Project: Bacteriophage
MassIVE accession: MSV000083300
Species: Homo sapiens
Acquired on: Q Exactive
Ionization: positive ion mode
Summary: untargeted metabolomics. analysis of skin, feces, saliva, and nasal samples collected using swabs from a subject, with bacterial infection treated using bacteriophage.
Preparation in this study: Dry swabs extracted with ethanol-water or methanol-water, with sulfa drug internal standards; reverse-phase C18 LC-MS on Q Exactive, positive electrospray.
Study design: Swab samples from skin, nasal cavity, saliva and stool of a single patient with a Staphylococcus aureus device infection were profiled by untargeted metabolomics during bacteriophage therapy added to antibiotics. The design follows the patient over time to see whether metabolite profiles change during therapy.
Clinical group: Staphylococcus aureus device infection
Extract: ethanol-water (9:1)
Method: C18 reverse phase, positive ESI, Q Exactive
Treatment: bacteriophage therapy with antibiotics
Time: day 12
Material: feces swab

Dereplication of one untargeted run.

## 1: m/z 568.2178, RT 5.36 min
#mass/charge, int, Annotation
105.0336, 0.13, C7H5O+
149.0598, 1.00, C9H9O2+
193.0860, 0.21, C11H13O3+
Assignment: Likely formula C30H30O10 ([M+NH4]+, ion C30H34NO10+).
Possible structures for C30H30O10 [M+NH4]+ (probability): O=C(OCCOCCOC(=O)c1ccccc1C(=O)OCCOCCOC(=O)c1ccccc1)c1ccccc1 (in silico), p=19%; none of these, p=81%

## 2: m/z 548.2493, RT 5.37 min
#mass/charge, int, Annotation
105.0336, 0.38, C7H5O+
113.0599, 0.03, 
149.0599, 0.54, C9H9O2+
163.0755, 1.00, C10H11O2+
193.0861, 0.09, C11H13O3+
351.1442, 0.06, C18H23O7+
Assignment: Likely formula C28H34O10 ([M+NH4]+, ion C28H38NO10+). Likely class: Benzene and substituted derivatives.

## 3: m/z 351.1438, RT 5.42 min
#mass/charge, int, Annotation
55.0184, 0.04, 
99.0444, 0.03, 
105.0336, 0.42, C7H5O+
113.0598, 0.31, C6H9O2+
141.0549, 0.08, C7H9O3+
149.0599, 1.00, C9H9O2+
185.0811, 0.04, 
193.0862, 0.03, 
351.1438, 0.09, C18H23O7+ precursor
Assignment: Ion C18H23O7+; neutral C18H22O7, RDBE 8; structure open.

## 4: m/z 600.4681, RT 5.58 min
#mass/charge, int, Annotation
57.0704, 0.38, C4H9+
69.0704, 0.04, C5H9+
71.0859, 0.37, C5H11+
73.0651, 0.06, C4H9O+
85.1014, 0.28, C6H13+
87.0442, 0.07, C4H7O2+
89.0599, 1.00, C4H9O2+
97.1014, 0.05, C7H13+
99.1169, 0.07, C7H15+
111.1170, 0.05, C8H15+
113.1325, 0.04, C8H17+
117.0910, 0.07, C6H13O2+
133.0860, 0.62, C6H13O3+
177.1123, 0.19, C8H17O4+
Assignment: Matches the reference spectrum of Polidocanol. Formula C30H62O10, ion [M+NH4]+, structure CCCCCCCCCCCCOCCOCCOCCOCCOCCOCCOCCOCCOCCO. Chain isomers are possible.

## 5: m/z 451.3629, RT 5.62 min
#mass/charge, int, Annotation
57.0704, 0.47, C4H9+
69.0703, 0.04, C5H9+
71.0859, 0.45, C5H11+
73.0651, 0.04, 
83.0858, 0.03, 
85.1014, 0.34, C6H13+
89.0598, 1.00, 
97.1013, 0.05, C7H13+
99.1169, 0.07, C7H15+
107.0704, 0.03, 
111.1170, 0.04, C8H15+
133.0860, 0.53, 
177.1124, 0.13, 
283.1754, 0.06, C12H27O7+
Assignment: Ion formula C24H51O7+; adduct and structure open. Likely class: Organooxygen compounds.

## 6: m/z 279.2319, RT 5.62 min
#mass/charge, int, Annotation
57.0704, 0.26, C4H9+
67.0546, 0.82, C5H7+
69.0702, 0.12, C5H9+
81.0701, 1.00, C6H9+
93.0700, 0.12, C7H9+
95.0856, 0.94, C7H11+
109.1012, 0.88, C8H13+
121.1012, 0.12, C9H13+
123.1168, 0.39, C9H15+
127.1118, 0.14, C8H15O+
135.1168, 0.13, C10H15+
137.1325, 0.13, C10H17+
169.1224, 0.35, C10H17O2+
279.2321, 0.73, C18H31O2+ precursor
Assignment: Ion formula C18H31O2+; adduct and structure open.

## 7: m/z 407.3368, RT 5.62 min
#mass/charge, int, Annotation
57.0704, 0.52, C4H9+
69.0703, 0.04, C5H9+
71.0859, 0.48, C5H11+
73.0652, 0.03, C4H9O+
85.1014, 0.34, C6H13+
89.0598, 1.00, 
97.1013, 0.04, C7H13+
99.1170, 0.05, C7H15+
111.1169, 0.04, C8H15+
133.0860, 0.53, 
151.0967, 0.04, C6H15O4+
177.1123, 0.09, 
239.1491, 0.14, C10H23O6+
407.3363, 0.04, C22H47O6+ precursor
Assignment: Laureth-5, C22H46O6, [M+H]+, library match (level 2). SMILES CCCCCCCCCCCCOCCOCCOCCOCCOCCO The spectrum does not place double bonds or branches.

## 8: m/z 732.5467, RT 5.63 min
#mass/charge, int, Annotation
57.0704, 0.37, C4H9+
71.0859, 0.35, C5H11+
73.0651, 0.09, C4H9O+
85.1014, 0.28, C6H13+
87.0442, 0.14, C4H7O2+
89.0598, 1.00, C4H9O2+
97.1013, 0.03, 
99.1169, 0.05, C7H15+
113.1326, 0.03, 
117.0910, 0.11, C6H13O2+
131.0704, 0.04, 
133.0860, 0.58, C6H13O3+
169.1953, 0.03, 
177.1123, 0.19, C8H17O4+
Assignment: Likely formula C36H74O13 ([M+NH4]+, ion C36H78NO13+). Likely class: Organooxygen compounds.
Possible structures for C36H74O13 [M+NH4]+ (probability): CCCCCCCCCCCCOCCOCCOCCOCCOCCOCCOCCOCCOCCOCCOCCOCCO, p=46%; none of these, p=54%

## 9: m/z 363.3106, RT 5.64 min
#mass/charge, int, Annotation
57.0704, 0.67, C4H9+
69.0703, 0.03, C5H9+
71.0859, 0.57, C5H11+
85.1014, 0.40, C6H13+
89.0598, 1.00, 
97.1013, 0.03, C7H13+
99.1169, 0.05, C7H15+
107.0704, 0.06, C4H11O3+
111.1170, 0.03, C8H15+
133.0860, 0.42, 
151.0967, 0.06, C6H15O4+
177.1122, 0.08, 
195.1228, 0.33, C8H19O5+
363.3108, 0.08, C20H43O5+ precursor
Assignment: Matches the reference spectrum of 3,6,9,12-Tetraoxatetracosan-1-ol. Formula C20H42O5, ion [M+H]+, structure CCCCCCCCCCCCOCCOCCOCCOCCO. Chain isomers are possible.

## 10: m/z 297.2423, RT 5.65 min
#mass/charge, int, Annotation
57.0704, 0.22, C4H9+
67.0547, 0.31, C5H7+
71.0859, 0.46, C5H11+
81.0701, 0.48, C6H9+
95.0856, 0.47, C7H11+
99.0805, 0.37, C6H11O+
109.1013, 0.31, C8H13+
147.1169, 0.20, C11H15+
169.1225, 0.37, C10H17O2+
169.1589, 0.17, C11H21O+
183.1381, 1.00, C11H19O2+
251.2373, 0.20, C17H31O+ (loss of CH2O2)
279.2321, 0.43, C18H31O2+ (loss of H2O)
297.2409, 0.35, C18H33O3+ precursor
Assignment: Ion formula C18H33O3+; adduct and structure open.

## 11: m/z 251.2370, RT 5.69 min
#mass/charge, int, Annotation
57.0340, 0.25, C3H5O+
57.0704, 0.23, C4H9+
67.0546, 0.32, C5H7+
69.0702, 0.38, C5H9+
71.0859, 0.22, C5H11+
81.0701, 0.52, C6H9+
83.0857, 0.24, C6H11+
95.0856, 0.86, C7H11+
97.1013, 0.17, C7H13+
109.1012, 0.37, C8H13+
121.1012, 0.20, C9H13+
153.1275, 0.25, C10H17O+ (loss of C7H14)
169.1588, 0.91, C11H21O+ (loss of C6H10)
251.2371, 1.00, C17H31O+ precursor
Assignment: Ion formula C17H31O+; adduct and structure open.

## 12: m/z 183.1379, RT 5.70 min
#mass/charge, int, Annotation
55.0548, 0.10, C4H7+
57.0704, 0.18, C4H9+
67.0546, 0.07, C5H7+
68.9975, 0.09, C3HO2+
69.0703, 0.09, C5H9+
71.0131, 0.55, C3H3O2+
71.0859, 0.06, C5H11+
81.0701, 0.14, C6H9+
95.0856, 0.11, C7H11+ (loss of C4H8O2)
97.1013, 0.04, C7H13+ (loss of C4H6O2)
99.0442, 0.13, C5H7O2+ (loss of C6H12)
113.0597, 0.23, C6H9O2+ (loss of C5H10)
127.0754, 0.09, C7H11O2+ (loss of C4H8)
183.1381, 1.00, C11H19O2+ precursor
Assignment: Ion formula C11H19O2+; adduct and structure open.

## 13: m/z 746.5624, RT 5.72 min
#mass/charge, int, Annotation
57.0704, 0.40, C4H9+
69.0703, 0.06, C5H9+
71.0859, 0.40, C5H11+
73.0651, 0.09, C4H9O+
85.1014, 0.29, C6H13+
87.0442, 0.13, C4H7O2+
89.0598, 1.00, C4H9O2+
99.1169, 0.04, C7H15+
111.1169, 0.04, C8H15+
113.1325, 0.04, 
117.0911, 0.10, C6H13O2+
131.0704, 0.04, 
133.0860, 0.62, C6H13O3+
177.1123, 0.17, C8H17O4+
Assignment: Likely formula C37H76O13 ([M+NH4]+, ion C37H80NO13+).
Possible structures for C37H76O13 [M+NH4]+ (probability): CCCCCCCCCCCCCOCCOCCOCCOCCOCCOCCOCCOCCOCCOCCOCCOCCO, p=30%; CC(C)CCCCCCCCCCOCCOCCOCCOCCOCCOCCOCCOCCOCCOCCOCCOCCO, p=6%; none of these, p=64%

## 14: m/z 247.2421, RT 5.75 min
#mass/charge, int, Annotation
67.0546, 0.18, C5H7+
69.0702, 0.13, C5H9+
79.0544, 0.12, C6H7+
81.0701, 0.32, C6H9+
93.0700, 0.28, C7H9+
95.0856, 0.35, C7H11+
107.0856, 0.30, C8H11+
109.1012, 0.22, C8H13+
121.1012, 0.49, C9H13+
135.1168, 0.46, C10H15+
149.1326, 0.35, C11H17+ (loss of C7H14)
163.1482, 0.26, C12H19+ (loss of C6H12)
177.1639, 0.17, C13H21+ (loss of C5H10)
247.2422, 1.00, C18H31+ precursor
Assignment: Ion formula C18H31+; adduct and structure open.

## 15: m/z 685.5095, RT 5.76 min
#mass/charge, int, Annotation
57.0704, 0.41, C4H9+
69.0703, 0.05, C5H9+
71.0859, 0.39, C5H11+
73.0651, 0.08, C4H9O+
85.1014, 0.28, C6H13+
87.0442, 0.11, C4H7O2+
89.0599, 1.00, C4H9O2+
99.1169, 0.05, C7H15+
111.1170, 0.03, 
113.1324, 0.04, 
117.0911, 0.08, C6H13O2+
133.0860, 0.50, C6H13O3+
177.1124, 0.13, C8H17O4+
385.1793, 0.03, 
Assignment: Likely formula C35H72O12 ([M+H]+, ion C35H73O12+).
Possible structures for C35H72O12 [M+H]+ (probability): CCCCCCCCCCCCCOCCOCCOCCOCCOCCOCCOCCOCCOCCOCCOCCO, p=30%; CC(C)CCCCCCCCCCOCCOCCOCCOCCOCCOCCOCCOCCOCCOCCOCCO, p=9%; CCCCCCC(C)CCCCCOCCOCCOCCOCCOCCOCCOCCOCCOCCOCCOCCO (in silico), p=3%; none of these, p=58%

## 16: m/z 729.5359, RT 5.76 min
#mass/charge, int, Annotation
57.0704, 0.37, C4H9+
69.0703, 0.05, C5H9+
71.0859, 0.38, C5H11+
73.0652, 0.09, C4H9O+
85.1014, 0.27, C6H13+
87.0442, 0.13, C4H7O2+
89.0599, 1.00, C4H9O2+
99.1169, 0.04, C7H15+
111.1169, 0.04, 
113.1326, 0.03, 
117.0911, 0.10, C6H13O2+
131.0704, 0.04, 
133.0860, 0.51, C6H13O3+
177.1124, 0.14, C8H17O4+
Assignment: Ion formula C37H77O13+; adduct and structure open.

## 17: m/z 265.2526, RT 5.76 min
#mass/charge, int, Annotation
55.0548, 0.21, C4H7+
67.0546, 0.22, C5H7+
69.0703, 0.53, C5H9+
81.0701, 0.44, C6H9+
83.0857, 0.51, C6H11+
95.0856, 0.53, C7H11+
97.1013, 0.46, C7H13+
109.1013, 0.35, C8H13+
111.1169, 0.20, C8H15+
121.1012, 0.34, C9H13+
135.1169, 0.35, C10H15+
149.1326, 0.24, C11H17+
247.2423, 0.51, C18H31+ (loss of H2O)
265.2528, 1.00, C18H33O+ precursor
Assignment: Ion formula C18H33O+; adduct and structure open. Likely class: Fatty Acyls.

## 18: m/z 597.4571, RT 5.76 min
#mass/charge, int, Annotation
57.0704, 0.45, C4H9+
69.0703, 0.05, C5H9+
71.0859, 0.44, C5H11+
73.0651, 0.06, C4H9O+
85.1014, 0.28, C6H13+
87.0442, 0.07, C4H7O2+
89.0598, 1.00, C4H9O2+
97.1013, 0.03, 
99.1170, 0.04, C7H15+
111.1171, 0.04, 
113.1325, 0.03, 
117.0910, 0.06, C6H13O2+
133.0860, 0.54, C6H13O3+
177.1123, 0.13, C8H17O4+
Assignment: Ion formula C31H65O10+; adduct and structure open. Likely class: Organooxygen compounds.

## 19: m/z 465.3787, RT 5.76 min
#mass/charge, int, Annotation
57.0704, 0.60, C4H9+
69.0702, 0.06, C5H9+
71.0859, 0.59, C5H11+
73.0651, 0.03, 
83.0857, 0.03, 
85.1014, 0.36, C6H13+
89.0598, 1.00, 
97.1012, 0.03, 
99.1169, 0.05, C7H15+
111.1168, 0.03, 
113.1324, 0.03, 
133.0860, 0.48, 
177.1123, 0.12, 
283.1753, 0.08, C12H27O7+
Assignment: Likely formula C25H52O7 ([M+H]+, ion C25H53O7+).
Possible structures for C25H52O7 [M+H]+ (probability): CCCCCCCCCCCCCOCCOCCOCCOCCOCCOCCO, p=30%; CC(C)CCCCCCCCCCOCCOCCOCCOCCOCCOCCO, p=12%; none of these, p=58%

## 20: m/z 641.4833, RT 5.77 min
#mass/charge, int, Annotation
57.0704, 0.41, C4H9+
69.0703, 0.05, C5H9+
71.0859, 0.41, C5H11+
73.0651, 0.08, C4H9O+
83.0858, 0.03, 
85.1014, 0.28, C6H13+
87.0443, 0.10, C4H7O2+
89.0599, 1.00, C4H9O2+
99.1169, 0.04, C7H15+
111.1168, 0.03, 
117.0911, 0.07, C6H13O2+
131.0705, 0.03, 
133.0860, 0.54, C6H13O3+
177.1123, 0.13, C8H17O4+
Assignment: Ion formula C33H69O11+; adduct and structure open. Likely class: Organooxygen compounds.

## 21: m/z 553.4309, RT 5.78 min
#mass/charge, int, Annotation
57.0704, 0.46, C4H9+
69.0703, 0.06, C5H9+
71.0859, 0.44, C5H11+
73.0652, 0.05, C4H9O+
85.1014, 0.30, C6H13+
87.0442, 0.05, C4H7O2+
89.0599, 1.00, C4H9O2+
97.1014, 0.03, 
99.1170, 0.05, C7H15+
111.1169, 0.04, 
113.1326, 0.04, C8H17+
117.0912, 0.04, C6H13O2+
133.0860, 0.51, C6H13O3+
177.1123, 0.12, C8H17O4+
Assignment: Ion formula C29H61O9+; adduct and structure open.

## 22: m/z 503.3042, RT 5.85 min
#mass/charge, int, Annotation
87.0443, 0.10, C4H7O2+
89.0599, 1.00, C4H9O2+
107.0705, 0.03, C4H11O3+
131.0703, 0.03, C6H11O3+
133.0860, 0.51, C6H13O3+
177.1124, 0.10, C8H17O4+
Assignment: Level 2: undecaethylene glycol | C22H46O12 | [M+H]+ | OCCOCCOCCOCCOCCOCCOCCOCCOCCOCCOCCO

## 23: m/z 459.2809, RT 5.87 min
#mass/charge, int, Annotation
57.0704, 0.02, 
87.0442, 0.07, C4H7O2+
89.0598, 1.00, C4H9O2+
107.0704, 0.03, 
133.0860, 0.52, C6H13O3+
177.1122, 0.11, C8H17O4+
Assignment: C20H42O11, seen as [M+H]+; assigned to decaethylene glycol, OCCOCCOCCOCCOCCOCCOCCOCCOCCOCCO.
Possible structures for C20H42O11 [M+H]+ (probability): decaethylene glycol, OCCOCCOCCOCCOCCOCCOCCOCCOCCOCCO, p=91%; none of these, p=9%

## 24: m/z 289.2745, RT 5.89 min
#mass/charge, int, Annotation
57.0704, 1.00, C4H9+
71.0859, 0.97, C5H11+
85.1014, 0.63, C6H13+
89.0599, 0.39, 
91.9044, 0.04, 
95.0855, 0.02, 
99.1167, 0.06, C7H15+
107.0703, 0.28, C4H11O3+
113.1327, 0.04, 
130.0358, 0.02, 
133.1003, 0.03, 
171.0132, 0.03, 
184.0643, 0.02, 
275.2780, 0.03, 
Assignment: Likely formula C17H36O3 ([M+H]+, ion C17H37O3+).
Possible structures for C17H36O3 [M+H]+ (probability): 2-(2-tridecoxyethoxy)ethanol, CCCCCCCCCCCCCOCCOCCO, p=27%; none of these, p=73%

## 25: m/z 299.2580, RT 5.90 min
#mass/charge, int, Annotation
57.0704, 1.00, C4H9+
67.0547, 0.34, C5H7+
69.0703, 0.46, C5H9+
71.0859, 0.98, C5H11+
81.0701, 0.80, C6H9+
83.0857, 0.49, C6H11+
95.0857, 0.59, C7H11+
97.1013, 0.59, C7H13+
109.1013, 0.35, C8H13+
111.1170, 0.36, C8H15+
123.1170, 0.46, C9H15+
141.1274, 0.88, C9H17O+
245.2274, 0.30, C18H29+ (loss of 3 H2O)
299.2577, 0.35, C18H35O3+ precursor
Assignment: Ion formula C18H35O3+; adduct and structure open.

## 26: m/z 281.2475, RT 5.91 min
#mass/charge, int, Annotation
55.0548, 0.24, C4H7+
57.0704, 1.00, C4H9+
67.0546, 0.54, C5H7+
69.0702, 0.46, C5H9+
71.0859, 0.98, C5H11+
81.0701, 1.00, C6H9+
83.0857, 0.41, C6H11+
95.0856, 0.56, C7H11+
97.1013, 0.35, C7H13+
107.0856, 0.37, C8H11+
109.1013, 0.39, C8H13+
123.1169, 0.42, C9H15+
133.1012, 0.28, C10H13+
141.1274, 0.55, C9H17O+
Assignment: Ion formula C18H33O2+; adduct and structure open.

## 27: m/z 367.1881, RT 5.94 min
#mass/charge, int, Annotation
57.0704, 0.02, 
134.9840, 0.04, 
152.9949, 0.26, C3H6O5P+
162.9792, 0.23, C4H4O5P+
180.9898, 1.00, C4H6O6P+
199.0003, 0.05, C4H8O7P+
237.0524, 0.08, C8H14O6P+
311.1255, 0.03, 
Assignment: Likely formula C16H31O7P ([M+H]+, ion C16H32O7P+).
Possible structures for C16H31O7P [M+H]+ (probability): CCCCOC(=O)CC(C(=O)O)P(=O)(OCCCC)OCCCC (in silico), p=7%; CCCCOC(=O)CC(C(=O)OCCCC)P(=O)(OCC)OCC (in silico), p=5%; none of these, p=88%

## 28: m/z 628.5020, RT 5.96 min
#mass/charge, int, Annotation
57.0704, 0.43, C4H9+
69.0702, 0.04, C5H9+
71.0859, 0.50, C5H11+
73.0651, 0.05, C4H9O+
83.0857, 0.05, C6H11+
85.1014, 0.35, C6H13+
87.0442, 0.10, C4H7O2+
89.0598, 1.00, C4H9O2+
99.1168, 0.05, C7H15+
103.0390, 0.13, 
117.0912, 0.07, C6H13O2+
133.0860, 0.64, C6H13O3+
177.1123, 0.21, C8H17O4+
415.2547, 0.04, C18H39O10+
Assignment: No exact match. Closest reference: Polidocanol, CCCCCCCCCCCCOCCOCCOCCOCCOCCOCCOCCOCCOCCO ([M+NH4]+ 600.4681), shifted by +28.0313 (+C2H4). Ion C32H70NO10+, neutral C32H66O10. Reads as C2H4 more (chain two carbons longer, or two methyls). Treat the relationship as a lead only.

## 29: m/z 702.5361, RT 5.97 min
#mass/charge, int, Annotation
57.0704, 0.24, C4H9+
71.0859, 0.25, C5H11+
73.0651, 0.06, C4H9O+
85.1014, 0.17, C6H13+
87.0442, 0.09, C4H7O2+
89.0598, 1.00, C4H9O2+
99.1169, 0.04, 
113.1324, 0.02, 
117.0911, 0.06, C6H13O2+
131.0703, 0.03, 
133.0860, 0.53, C6H13O3+
177.1122, 0.16, C8H17O4+
183.2110, 0.04, C13H27+
221.1391, 0.03, 
Assignment: Likely formula C35H72O12 ([M+NH4]+, ion C35H76NO12+).
Possible structures for C35H72O12 [M+NH4]+ (probability): CCCCCCCCCCCCCOCCOCCOCCOCCOCCOCCOCCOCCOCCOCCOCCO, p=30%; CC(C)CCCCCCCCCCOCCOCCOCCOCCOCCOCCOCCOCCOCCOCCOCCO, p=8%; none of these, p=62%

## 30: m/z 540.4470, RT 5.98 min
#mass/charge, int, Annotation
57.0704, 0.50, C4H9+
71.0859, 0.60, C5H11+
83.0857, 0.04, C6H11+
85.1014, 0.40, C6H13+
87.0442, 0.10, C4H7O2+
89.0598, 1.00, 
99.1170, 0.05, C7H15+
103.0391, 0.29, C4H7O3+
103.0753, 0.05, C5H11O2+
117.0910, 0.04, C6H13O2+
133.0860, 0.64, 
177.1122, 0.19, 
327.2014, 0.13, C14H31O8+
523.4219, 0.09, C28H59O8+ (loss of NH3)
Assignment: Likely formula C28H58O8 ([M+NH4]+, ion C28H62NO8+). Likely class: Organooxygen compounds.
Possible structures for C28H58O8 [M+NH4]+ (probability): CCCCCCCCCCCCCCOCCOCCOCCOCCOCCOCCOCCO, p=48%; none of these, p=52%

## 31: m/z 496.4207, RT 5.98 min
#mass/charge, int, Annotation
57.0704, 0.49, C4H9+
59.0497, 0.08, C3H7O+
71.0859, 0.63, C5H11+
85.1014, 0.41, C6H13+
87.0442, 0.11, C4H7O2+
89.0598, 1.00, 
103.0391, 0.44, C4H7O3+
103.0754, 0.09, C5H11O2+
133.0860, 0.60, 
147.1015, 0.06, C7H15O3+
177.1123, 0.19, 
283.1754, 0.22, C12H27O7+
297.1551, 0.08, 
479.3966, 0.15, 
Assignment: Likely formula C26H54O7 ([M+NH4]+, ion C26H58NO7+).
Possible structures for C26H54O7 [M+NH4]+ (probability): 3,6,9,12,15,18-Hexaoxadotriacontan-1-ol, CCCCCCCCCCCCCCOCCOCCOCCOCCOCCOCCO, p=48%; none of these, p=52%

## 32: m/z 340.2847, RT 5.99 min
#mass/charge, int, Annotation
60.0449, 0.35, C2H6NO+
69.0703, 0.13, C5H9+
81.0701, 0.09, C6H9+
83.0857, 0.14, C6H11+
95.0856, 0.09, C7H11+
97.1013, 0.12, C7H13+
109.1013, 0.08, C8H13+
142.1591, 0.13, C9H20N+
245.2265, 0.06, C18H29+ (loss of C2H9NO3)
263.2372, 0.10, C18H31O+ (loss of C2H7NO2)
280.2637, 0.40, C18H34NO+ (loss of C2H4O2)
298.2743, 0.89, C18H36NO2+ (loss of C2H2O)
322.2745, 0.07, C20H36NO2+ (loss of H2O)
340.2849, 1.00, C20H38NO3+ precursor
Assignment: Likely formula C20H37NO3 ([M+H]+, ion C20H38NO3+).

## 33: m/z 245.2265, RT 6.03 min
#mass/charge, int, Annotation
81.0701, 0.14, C6H9+
93.0700, 0.12, C7H9+
95.0856, 0.17, C7H11+
107.0855, 0.12, C8H11+
119.0856, 0.13, C9H11+
121.1012, 0.21, C9H13+
133.1012, 0.22, C10H13+
135.1168, 0.10, C10H15+
147.1169, 0.18, C11H15+ (loss of C7H14)
149.1326, 0.12, C11H17+ (loss of C7H12)
161.1326, 0.30, C12H17+ (loss of C6H12)
163.1482, 0.16, C12H19+ (loss of C6H10)
175.1482, 0.18, C13H19+ (loss of C5H10)
245.2266, 1.00, C18H29+ precursor
Assignment: Ion formula C18H29+; adduct and structure open.
